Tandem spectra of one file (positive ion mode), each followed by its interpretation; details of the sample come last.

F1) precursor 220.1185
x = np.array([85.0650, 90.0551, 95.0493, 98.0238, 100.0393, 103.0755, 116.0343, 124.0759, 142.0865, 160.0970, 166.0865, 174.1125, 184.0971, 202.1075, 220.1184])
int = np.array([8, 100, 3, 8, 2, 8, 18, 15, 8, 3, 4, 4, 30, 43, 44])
annotation = ["C5H9O+", "C3H8NO2+", "C6H7O+", "C4H4NO2+", "C4H6NO2+", "C5H11O2+", "C4H6NO3+", "C7H10NO+ (C2H8O4 lost)", "C7H12NO2+ (C2H6O3 lost)", "C7H14NO3+ (C2H4O2 lost)", "C9H12NO2+ (3 H2O lost)", "C8H16NO3+ (CH2O2 lost)", "C9H14NO3+ (2 H2O lost)", "C9H16NO4+ (H2O lost)", "C9H18NO5+ precursor"]
[M+H]+ of pantothenic acid (C9H17NO5); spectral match. CC(C)(CO)C(O)C(=O)NCCC(=O)O. Class: Organic oxygen compounds > Organooxygen compounds. Elutes at 3.0 min.

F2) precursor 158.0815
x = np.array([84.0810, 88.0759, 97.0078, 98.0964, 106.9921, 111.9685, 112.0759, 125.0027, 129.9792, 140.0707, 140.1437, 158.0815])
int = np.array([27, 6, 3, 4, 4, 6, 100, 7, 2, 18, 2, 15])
annotation = ["C5H10N+ (C2H2O3 lost)", "C4H10NO+ (C3H2O2 lost)", "", "", "", "", "C6H10NO+ (CH2O2 lost)", "", "", "C7H10NO2+ (H2O lost)", "", "C7H12NO3+ precursor"]
Likely formula C7H11NO3 ([M+H]+, ion C7H12NO3+). Confidence 0.92. Elutes at 3.1 min.
Possible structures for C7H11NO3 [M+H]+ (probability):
- N-acetylproline, CC(=O)N1CCCC1C(=O)O (0.17)
- something else (0.83)

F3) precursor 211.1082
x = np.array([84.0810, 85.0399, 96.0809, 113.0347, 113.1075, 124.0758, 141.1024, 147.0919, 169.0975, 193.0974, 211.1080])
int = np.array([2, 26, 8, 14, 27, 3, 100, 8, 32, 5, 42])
annotation = ["", "C3H5N2O+", "C6H10N+", "C4H5N2O2+ (C6H10O lost)", "C6H13N2+ (C4H2O3 lost)", "", "C7H13N2O+ (C3H2O2 lost)", "C9H11N2+ (CH2O2 + H2O lost)", "C8H13N2O2+ (C2H2O lost)", "C10H13N2O2+ (H2O lost)", "C10H15N2O3+ precursor"]
The ion is C10H15N2O3+. Likely class: Carboxylic acids and derivatives. Confidence 0.94. Elutes at 3.2 min.
Possible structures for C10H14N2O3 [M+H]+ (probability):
- 1-acetyl-3-(2-methylpropylidene)piperazine-2,5-dione, CC(=O)N1CC(=O)NC(=CC(C)C)C1=O (0.11)
- something else (0.89)

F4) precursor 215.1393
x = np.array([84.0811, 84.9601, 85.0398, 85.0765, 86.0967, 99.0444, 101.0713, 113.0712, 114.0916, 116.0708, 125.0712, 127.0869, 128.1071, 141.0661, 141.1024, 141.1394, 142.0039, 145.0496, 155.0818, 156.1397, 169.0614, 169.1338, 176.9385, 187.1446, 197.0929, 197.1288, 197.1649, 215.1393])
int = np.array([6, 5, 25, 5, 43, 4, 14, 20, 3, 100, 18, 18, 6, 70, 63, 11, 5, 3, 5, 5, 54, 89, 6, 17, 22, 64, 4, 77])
annotation = ["C5H10N+", "", "C3H5N2O+", "C4H9N2+", "C5H12N+", "C5H7O2+", "C4H9N2O+", "C5H9N2O+", "", "C5H10NO2+ (C5H9NO lost)", "C6H9N2O+ (C4H10O2 lost)", "C6H11N2O+ (C4H8O2 lost)", "C7H14NO+ (C3H5NO2 lost)", "C6H9N2O2+ (C4H10O lost)", "C7H13N2O+ (C3H6O2 lost)", "C8H17N2+ (C2H2O3 lost)", "", "", "C7H11N2O2+ (C3H8O lost)", "", "", "C9H17N2O+ (CH2O2 lost)", "", "C9H19N2O2+ (CO lost)", "", "C10H17N2O2+ (H2O lost)", "", "C10H19N2O3+ precursor"]
Likely formula C10H18N2O3 ([M+H]+, ion C10H19N2O3+). Confidence 0.91. Elutes at 3.2 min.
Possible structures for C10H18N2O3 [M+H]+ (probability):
- CC(C)CC1NC(=O)C(C(C)O)NC1=O (0.19)
- 3-butan-2-yl-6-(1-hydroxyethyl)piperazine-2,5-dione, CCC(C)C1NC(=O)C(C(C)O)NC1=O (in silico) (0.05)
- something else (0.76)

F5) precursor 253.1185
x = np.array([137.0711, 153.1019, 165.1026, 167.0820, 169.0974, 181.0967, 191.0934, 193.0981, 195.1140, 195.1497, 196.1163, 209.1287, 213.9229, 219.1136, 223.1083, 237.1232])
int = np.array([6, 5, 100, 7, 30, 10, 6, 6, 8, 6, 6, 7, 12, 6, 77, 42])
annotation = ["C7H9N2O+", "C8H13N2O+", "C9H13N2O+ (C3H4O3 lost)", "C8H11N2O2+ (C4H6O2 lost)", "C8H13N2O2+ (C4H4O2 lost)", "C9H13N2O2+ (C3H4O2 lost)", "", "C10H13N2O2+ (C2H4O2 lost)", "C10H15N2O2+ (C2H2O2 lost)", "", "", "C11H17N2O2+ (CO2 lost)", "", "", "C11H15N2O3+ (CH2O lost)", ""]
Likely formula C12H16N2O4 ([M+H]+, ion C12H17N2O4+). Confidence 0.73. Elutes at 3.3 min.

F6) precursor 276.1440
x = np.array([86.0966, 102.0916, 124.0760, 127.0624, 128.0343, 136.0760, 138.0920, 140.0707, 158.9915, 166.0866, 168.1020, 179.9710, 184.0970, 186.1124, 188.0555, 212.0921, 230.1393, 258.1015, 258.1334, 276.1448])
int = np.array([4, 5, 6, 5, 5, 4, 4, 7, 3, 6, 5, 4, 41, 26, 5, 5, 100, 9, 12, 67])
annotation = ["", "C5H12NO+", "C7H10NO+", "", "C5H6NO3+", "C8H10NO+", "", "C7H10NO2+", "", "C9H12NO2+", "C9H14NO2+", "", "C9H14NO3+ (C3H8O3 lost)", "C9H16NO3+ (C3H6O3 lost)", "C7H10NO5+ (C5H12O lost)", "C10H14NO4+ (C2H8O2 lost)", "C11H20NO4+ (CH2O2 lost)", "", "C12H20NO5+ (H2O lost)", "C12H22NO6+ precursor"]
Likely formula C12H21NO6 ([M+H]+, ion C12H22NO6+). Likely class: Carboxylic acids and derivatives. Confidence 0.95. Elutes at 3.3 min.

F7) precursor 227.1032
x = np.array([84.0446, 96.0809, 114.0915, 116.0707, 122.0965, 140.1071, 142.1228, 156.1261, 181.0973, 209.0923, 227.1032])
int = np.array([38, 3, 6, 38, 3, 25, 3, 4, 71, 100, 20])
annotation = ["C4H6NO+", "", "C6H12NO+", "C5H10NO2+", "", "C8H14NO+ (C2HNO3 lost)", "", "", "C9H13N2O2+ (CH2O2 lost)", "C10H13N2O3+ (H2O lost)", "C10H15N2O4+ precursor"]
The ion is C10H15N2O4+. Likely class: Carboxylic acids and derivatives. Confidence 1.00. Elutes at 3.3 min.

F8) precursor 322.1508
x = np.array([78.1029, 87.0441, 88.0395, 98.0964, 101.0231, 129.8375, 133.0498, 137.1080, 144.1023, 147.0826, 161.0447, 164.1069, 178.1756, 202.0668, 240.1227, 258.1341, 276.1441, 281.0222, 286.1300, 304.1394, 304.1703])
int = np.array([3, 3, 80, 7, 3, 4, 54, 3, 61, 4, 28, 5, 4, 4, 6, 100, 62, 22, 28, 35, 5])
annotation = ["", "", "C3H6NO2+", "C6H12N+", "", "", "C5H9O4+", "", "C7H14NO2+", "", "C6H9O5+", "C10H14NO+", "", "", "C12H18NO4+ (CH6O4 lost)", "C12H20NO5+ (CH2O2 + H2O lost)", "C12H22NO6+ (CH2O2 lost)", "", "C13H20NO6+ (2 H2O lost)", "C13H22NO7+ (H2O lost)", ""]
Likely formula C13H23NO8 ([M+H]+, ion C13H24NO8+). Confidence 0.94. Elutes at 3.4 min.

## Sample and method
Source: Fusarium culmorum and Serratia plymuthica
Mass spectrometer: Q-Exactive
Study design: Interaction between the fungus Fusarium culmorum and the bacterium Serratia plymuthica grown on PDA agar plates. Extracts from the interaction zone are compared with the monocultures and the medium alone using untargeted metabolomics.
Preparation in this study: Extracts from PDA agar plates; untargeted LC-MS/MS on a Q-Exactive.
Medium: PDA agar
Treatment: co-culture interaction zone
Title: Fusarium - Serratia Interaction
MassIVE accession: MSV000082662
